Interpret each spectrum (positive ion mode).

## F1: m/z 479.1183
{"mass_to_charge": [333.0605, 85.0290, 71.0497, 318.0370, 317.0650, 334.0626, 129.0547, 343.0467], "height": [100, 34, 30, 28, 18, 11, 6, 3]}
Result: [M+H]+ of Purifolinin (C22H22O12); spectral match. COc1cc(O)c2c(=O)c(OC3OC(C)C(O)C(O)C3O)c(-c3ccc(O)c(O)c3)oc2c1O The isomer Mearnsitrin (COc1c(O)cc(-c2oc3cc(O)cc(O)c3c(=O)c2OC2OC(C)C(O)C(O)C2O)cc1O) fits about as well. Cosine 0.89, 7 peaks. Observed at 2.2 min.
Peak assignments: 71.0497: C4H7O+ | 85.0290: C4H5O2+ | 129.0547: C6H9O3+ | 317.0650: C16H13O7+ | 318.0370: C15H10O8+• | 333.0605: C16H13O8+

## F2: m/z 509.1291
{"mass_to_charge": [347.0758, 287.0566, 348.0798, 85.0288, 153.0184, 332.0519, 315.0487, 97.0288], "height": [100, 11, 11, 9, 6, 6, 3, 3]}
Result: Level 2: Syringetin-3-O-glucoside | C23H24O13 | [M+H]+ | COc1cc(-c2oc3cc(O)cc(O)c3c(=O)c2OC2OC(CO)C(O)C(O)C2O)cc(OC)c1O Isomers are not excluded. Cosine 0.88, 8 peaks. Observed at 2.2 min.
Peak assignments: 85.0288: C4H5O2+ | 97.0288: C5H5O2+ | 153.0184: C7H5O4+ | 347.0758: C17H15O8+

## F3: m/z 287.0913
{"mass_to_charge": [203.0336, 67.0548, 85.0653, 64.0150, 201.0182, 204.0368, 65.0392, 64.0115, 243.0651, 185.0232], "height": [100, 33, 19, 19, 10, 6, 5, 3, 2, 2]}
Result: Putatively Heraclenol (C16H16O6, [M+H-H2O]+): CC(C)(O)C(O)COc1c2occc2cc2ccc(=O)oc12 A positional isomer or stereoisomer could give the same spectrum. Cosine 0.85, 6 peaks. Observed at 2.7 min.
Peak assignments: 67.0548: C5H7+ | 85.0653: C5H9O+ | 203.0336: C11H7O4+ | 243.0651: C14H11O4+

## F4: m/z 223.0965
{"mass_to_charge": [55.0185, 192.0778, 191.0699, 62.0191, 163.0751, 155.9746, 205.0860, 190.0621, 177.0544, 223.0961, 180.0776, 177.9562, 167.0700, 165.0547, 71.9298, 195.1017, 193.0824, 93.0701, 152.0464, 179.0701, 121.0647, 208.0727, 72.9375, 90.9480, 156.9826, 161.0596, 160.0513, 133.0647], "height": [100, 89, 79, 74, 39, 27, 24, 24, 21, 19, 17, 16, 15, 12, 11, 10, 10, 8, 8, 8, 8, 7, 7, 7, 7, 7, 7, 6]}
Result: Tentative: 3,4,5-trimethoxycinnamic aldehyde (C12H14O4, [M+H]+), COc1cc(C=CC=O)cc(OC)c1OC, or a close isomer. Alternative with the same formula: Apiole (C=CCc1cc(OC)c2c(c1OC)OCO2). (Phenylpropanoids and polyketides > Cinnamaldehydes). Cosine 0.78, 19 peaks. Observed at 3.2 min.
Peak assignments: 55.0185: C3H3O+ | 133.0647: C9H9O+ | 161.0596: C10H9O2+ | 163.0751: C10H11O2+ | 165.0547: C9H9O3+ | 167.0700: C9H11O3+ | 177.0544: C10H9O3+ | 180.0776: C10H12O3+• | 190.0621: C11H10O3+• | 191.0699: C11H11O3+ | 192.0778: C11H12O3+• | 195.1017: C11H15O3+ | 205.0860: C12H13O3+ | 223.0961: C12H15O4+ (precursor)

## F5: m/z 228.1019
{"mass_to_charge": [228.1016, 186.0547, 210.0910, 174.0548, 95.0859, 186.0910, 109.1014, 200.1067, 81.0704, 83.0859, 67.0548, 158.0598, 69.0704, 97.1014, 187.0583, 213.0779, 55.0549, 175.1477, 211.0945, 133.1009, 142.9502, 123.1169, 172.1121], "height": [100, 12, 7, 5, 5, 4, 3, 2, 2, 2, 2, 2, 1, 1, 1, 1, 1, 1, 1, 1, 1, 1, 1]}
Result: [M+H]+ of C14H13NO2. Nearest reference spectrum Flindersine, CC1(C)C=Cc2c(O)nc3ccccc3c2O1; the fit is partial, so an isomer is as likely. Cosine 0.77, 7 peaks. Observed at 3.9 min.
Peak assignments: 158.0598: C10H8NO+ | 174.0548: C10H8NO2+ | 186.0547: C11H8NO2+ | 186.0910: C12H12NO+ | 200.1067: C13H14NO+ | 210.0910: C14H12NO+ | 228.1016: C14H14NO2+ (precursor)

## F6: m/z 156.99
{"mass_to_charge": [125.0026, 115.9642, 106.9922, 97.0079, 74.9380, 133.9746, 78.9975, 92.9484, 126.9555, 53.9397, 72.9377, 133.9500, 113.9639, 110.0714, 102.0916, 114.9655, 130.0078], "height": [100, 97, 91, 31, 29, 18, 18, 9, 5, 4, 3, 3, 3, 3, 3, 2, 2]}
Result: No confident match or formula. Observed at 4.2 min.

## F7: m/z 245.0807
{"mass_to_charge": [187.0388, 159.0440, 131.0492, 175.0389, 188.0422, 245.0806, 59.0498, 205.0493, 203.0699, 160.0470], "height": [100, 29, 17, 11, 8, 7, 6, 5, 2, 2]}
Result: Formula C14H12O4, ion [M+H]+. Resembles 8-(2-hydroxypropan-2-yl)furo[2,3-h]chromen-2-one (c1c(C(C)(C)O)oc2ccc3ccc(=O)oc3c12) but not peak for peak; possibly an isomer. (Phenylpropanoids and polyketides > Coumarins and derivatives). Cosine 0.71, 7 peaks. Observed at 5.0 min.
Peak assignments: 131.0492: C9H7O+ | 159.0440: C10H7O2+ | 175.0389: C10H7O3+ | 187.0388: C11H7O3+ | 245.0806: C14H13O4+ (precursor)

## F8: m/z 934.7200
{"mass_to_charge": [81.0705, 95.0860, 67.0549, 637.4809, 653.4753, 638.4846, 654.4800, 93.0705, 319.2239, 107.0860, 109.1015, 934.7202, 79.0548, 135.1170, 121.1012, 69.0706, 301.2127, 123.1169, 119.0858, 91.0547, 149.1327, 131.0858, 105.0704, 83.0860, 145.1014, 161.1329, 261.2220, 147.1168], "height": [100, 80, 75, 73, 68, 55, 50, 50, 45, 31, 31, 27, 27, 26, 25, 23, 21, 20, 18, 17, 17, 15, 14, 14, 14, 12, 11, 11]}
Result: Precursor ion composition C51H100NO13+; no structure assigned. Observed at 10.5 min.
Peak assignments: 67.0549: C5H7+ | 69.0706: C5H9+ | 79.0548: C6H7+ | 81.0705: C6H9+ | 83.0860: C6H11+ | 91.0547: C7H7+ | 93.0705: C7H9+ | 95.0860: C7H11+ | 105.0704: C8H9+ | 107.0860: C8H11+ | 109.1015: C8H13+ | 119.0858: C9H11+ | 121.1012: C9H13+ | 123.1169: C9H15+ | 131.0858: C10H11+ | 135.1170: C10H15+ | 145.1014: C11H13+ | 147.1168: C11H15+ | 149.1327: C11H17+ | 161.1329: C12H17+ | 261.2220: C18H29O+ | 638.4846: C33H68NO10+ | 654.4800: C33H68NO11+ | 934.7202: C51H100NO13+ (precursor)

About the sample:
Source: Euphorbiaceae
Mass spectrometer: Q-Exactive Plus
Study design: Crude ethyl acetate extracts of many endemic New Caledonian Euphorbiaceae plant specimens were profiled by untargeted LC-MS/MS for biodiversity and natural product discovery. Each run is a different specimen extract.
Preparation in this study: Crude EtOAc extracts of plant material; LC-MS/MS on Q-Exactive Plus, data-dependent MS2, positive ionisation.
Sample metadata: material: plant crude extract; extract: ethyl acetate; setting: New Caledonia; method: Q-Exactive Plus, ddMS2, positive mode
Study: New Caledonian Euphorbiaceae part2
Accession: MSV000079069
